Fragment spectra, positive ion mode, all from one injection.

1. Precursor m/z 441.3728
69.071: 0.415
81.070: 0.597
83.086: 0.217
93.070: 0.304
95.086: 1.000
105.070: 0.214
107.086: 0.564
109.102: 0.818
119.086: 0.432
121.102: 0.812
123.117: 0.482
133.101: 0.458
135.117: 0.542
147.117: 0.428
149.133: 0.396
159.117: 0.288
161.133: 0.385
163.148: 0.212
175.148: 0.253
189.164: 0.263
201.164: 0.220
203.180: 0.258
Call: [M+H-2H2O]+, C30H52O4, CC(C)=CCCC(C)(O)C1CCC2(C)C1C(O)CC1C3(C)CCC(O)C(C)(C)C3C(O)CC12C, Protopanaxatriol [level 2] Regioisomers cannot be ruled out by MS2. Belongs to Prenol lipids. Observed at 439 s.
Peak assignments: 69.071: C5H9+; 81.070: C6H9+; 83.086: C6H11+; 93.070: C7H9+; 95.086: C7H11+; 105.070: C8H9+; 107.086: C8H11+; 109.102: C8H13+; 119.086: C9H11+; 149.133: C11H17+; 159.117: C12H15+; 161.133: C12H17+; 163.148: C12H19+; 175.148: C13H19+; 189.164: C14H21+; 201.164: C15H21+

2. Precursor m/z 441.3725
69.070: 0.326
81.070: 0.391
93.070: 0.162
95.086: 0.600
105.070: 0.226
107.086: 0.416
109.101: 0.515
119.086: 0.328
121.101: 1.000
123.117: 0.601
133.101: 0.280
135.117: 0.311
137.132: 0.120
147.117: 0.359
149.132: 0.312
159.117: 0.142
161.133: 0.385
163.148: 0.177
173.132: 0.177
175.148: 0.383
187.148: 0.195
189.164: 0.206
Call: [M+H-2H2O]+, C30H52O4, CC(C)=CCCC(C)(O)C1CCC2(C)C1C(O)CC1C3(C)CCC(O)C(C)(C)C3C(O)CC12C, Protopanaxatriol [level 2] No standard was run, so an isomer is possible. Compound class: Lipids and lipid-like molecules / Prenol lipids. Observed at 449 s.
Peak assignments: 69.070: C5H9+; 81.070: C6H9+; 93.070: C7H9+; 95.086: C7H11+; 105.070: C8H9+; 107.086: C8H11+; 109.101: C8H13+; 119.086: C9H11+; 149.132: C11H17+; 159.117: C12H15+; 161.133: C12H17+; 163.148: C12H19+; 173.132: C13H17+; 175.148: C13H19+; 187.148: C14H19+; 189.164: C14H21+

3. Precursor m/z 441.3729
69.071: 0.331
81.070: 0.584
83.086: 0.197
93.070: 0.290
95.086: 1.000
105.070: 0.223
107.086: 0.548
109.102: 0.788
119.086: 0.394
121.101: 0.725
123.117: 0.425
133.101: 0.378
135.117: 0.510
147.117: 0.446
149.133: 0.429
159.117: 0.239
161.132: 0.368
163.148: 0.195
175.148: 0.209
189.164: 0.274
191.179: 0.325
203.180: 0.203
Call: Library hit: Protopanaxatriol; C30H52O4; [M+H-2H2O]+; CC(C)=CCCC(C)(O)C1CCC2(C)C1C(O)CC1C3(C)CCC(O)C(C)(C)C3C(O)CC12C. (Lipids and lipid-like molecules > Prenol lipids). Observed at 453 s.
Peak assignments: 69.071: C5H9+; 81.070: C6H9+; 83.086: C6H11+; 93.070: C7H9+; 95.086: C7H11+; 105.070: C8H9+; 107.086: C8H11+; 109.102: C8H13+; 119.086: C9H11+; 149.133: C11H17+; 159.117: C12H15+; 161.132: C12H17+; 163.148: C12H19+; 175.148: C13H19+; 189.164: C14H21+

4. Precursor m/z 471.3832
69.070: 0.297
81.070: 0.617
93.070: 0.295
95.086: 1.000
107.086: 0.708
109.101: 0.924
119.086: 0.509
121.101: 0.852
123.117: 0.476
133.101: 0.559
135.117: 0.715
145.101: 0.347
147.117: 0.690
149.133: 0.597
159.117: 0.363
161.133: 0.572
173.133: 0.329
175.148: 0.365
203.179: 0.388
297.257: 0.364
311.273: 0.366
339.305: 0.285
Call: Tentative: Eburicoic acid (C31H50O3, [M+H]+), C=C(CCC(C(=O)O)C1CCC2(C)C3=C(CCC12C)C1(C)CCC(O)C(C)(C)C1CC3)C(C)C, or a close isomer. Belongs to Prenol lipids. Observed at 456 s.
Peak assignments: 69.070: C5H9+; 81.070: C6H9+; 93.070: C7H9+; 95.086: C7H11+; 107.086: C8H11+; 109.101: C8H13+; 119.086: C9H11+; 149.133: C11H17+; 159.117: C12H15+; 161.133: C12H17+; 173.133: C13H17+; 175.148: C13H19+

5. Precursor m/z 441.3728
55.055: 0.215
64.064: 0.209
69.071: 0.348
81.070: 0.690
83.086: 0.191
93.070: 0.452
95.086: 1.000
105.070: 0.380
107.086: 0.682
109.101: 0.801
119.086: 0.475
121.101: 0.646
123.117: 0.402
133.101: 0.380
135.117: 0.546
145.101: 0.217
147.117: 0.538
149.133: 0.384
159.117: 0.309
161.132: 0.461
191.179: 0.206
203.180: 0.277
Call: [M+H-2H2O]+, C30H52O4, CC(C)=CCCC(C)(O)C1CCC2(C)C1C(O)CC1C3(C)CCC(O)C(C)(C)C3C(O)CC12C, Protopanaxatriol [level 2]. (Prenol lipids). Observed at 456 s.
Peak assignments: 55.055: C4H7+; 69.071: C5H9+; 81.070: C6H9+; 83.086: C6H11+; 93.070: C7H9+; 95.086: C7H11+; 105.070: C8H9+; 107.086: C8H11+; 109.101: C8H13+; 119.086: C9H11+; 149.133: C11H17+; 159.117: C12H15+; 161.132: C12H17+

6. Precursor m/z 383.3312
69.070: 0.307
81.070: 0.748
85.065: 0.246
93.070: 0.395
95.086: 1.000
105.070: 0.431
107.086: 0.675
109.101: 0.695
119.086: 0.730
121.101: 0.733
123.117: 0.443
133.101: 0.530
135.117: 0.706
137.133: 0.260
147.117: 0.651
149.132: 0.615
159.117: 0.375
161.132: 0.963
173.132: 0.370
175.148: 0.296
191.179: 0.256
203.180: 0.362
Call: [M+H-H2O]+ of 24-oxocholesterol (LMST01010133) (C27H44O2); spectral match. CC(C)C(=O)CCC(C)C1CCC2C3CC=C4CC(O)CCC4(C)C3CCC12C. Class: Lipids and lipid-like molecules > Steroids and steroid derivatives. Observed at 457 s.
Peak assignments: 69.070: C5H9+; 81.070: C6H9+; 93.070: C7H9+; 95.086: C7H11+; 105.070: C8H9+; 107.086: C8H11+; 109.101: C8H13+; 119.086: C9H11+; 137.133: C10H17+; 149.132: C11H17+; 159.117: C12H15+; 161.132: C12H17+; 173.132: C13H17+; 175.148: C13H19+; 203.180: C15H23+ (loss of C12H20O)

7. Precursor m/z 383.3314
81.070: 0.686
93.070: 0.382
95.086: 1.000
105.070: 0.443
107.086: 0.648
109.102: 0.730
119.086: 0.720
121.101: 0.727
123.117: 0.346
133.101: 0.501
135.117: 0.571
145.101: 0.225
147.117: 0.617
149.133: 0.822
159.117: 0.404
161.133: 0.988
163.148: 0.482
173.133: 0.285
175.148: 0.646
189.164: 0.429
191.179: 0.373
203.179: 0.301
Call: Putatively 24-oxocholesterol (LMST01010133) (C27H44O2, [M+H-H2O]+): CC(C)C(=O)CCC(C)C1CCC2C3CC=C4CC(O)CCC4(C)C3CCC12C. Compound class: Lipids and lipid-like molecules / Steroids and steroid derivatives. Observed at 460 s.
Peak assignments: 81.070: C6H9+; 93.070: C7H9+; 95.086: C7H11+; 105.070: C8H9+; 107.086: C8H11+; 109.102: C8H13+; 119.086: C9H11+; 149.133: C11H17+; 159.117: C12H15+; 161.133: C12H17+; 163.148: C12H19+; 173.133: C13H17+; 175.148: C13H19+; 189.164: C14H21+ (loss of C13H22O); 203.179: C15H23+ (loss of C12H20O)

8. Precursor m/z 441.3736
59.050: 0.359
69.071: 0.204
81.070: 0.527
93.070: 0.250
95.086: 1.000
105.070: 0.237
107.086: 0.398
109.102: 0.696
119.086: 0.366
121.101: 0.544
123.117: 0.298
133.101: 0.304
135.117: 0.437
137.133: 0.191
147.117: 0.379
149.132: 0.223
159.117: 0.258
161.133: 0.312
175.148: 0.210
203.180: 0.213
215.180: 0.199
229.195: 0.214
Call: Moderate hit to 22-Hydoxy-2-hopen-1-one, C12CCC3(C)C(CCC4C5(C)CCC(C(C)(C)O)C5CCC43C)C1(C)C(=O)C=CC2(C)C; C30H48O2 as [M+H]+. The formula is firmer than the structure. Observed at 463 s.
Peak assignments: 59.050: C3H7O+; 69.071: C5H9+; 81.070: C6H9+; 93.070: C7H9+; 95.086: C7H11+; 105.070: C8H9+; 107.086: C8H11+; 109.102: C8H13+; 119.086: C9H11+; 137.133: C10H17+; 149.132: C11H17+; 159.117: C12H15+; 161.133: C12H17+; 175.148: C13H19+; 203.180: C15H23+; 215.180: C16H23+

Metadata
Sample origin: Euphorbiaceae
Instrument: Q-Exactive Plus
Preparation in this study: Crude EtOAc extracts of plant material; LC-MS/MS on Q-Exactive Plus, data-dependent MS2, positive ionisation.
This injection: extract: ethyl acetate; method: Q-Exactive Plus, ddMS2, positive mode; material: plant crude extract; setting: New Caledonia
Project: New Caledonian Euphorbiaceae part2
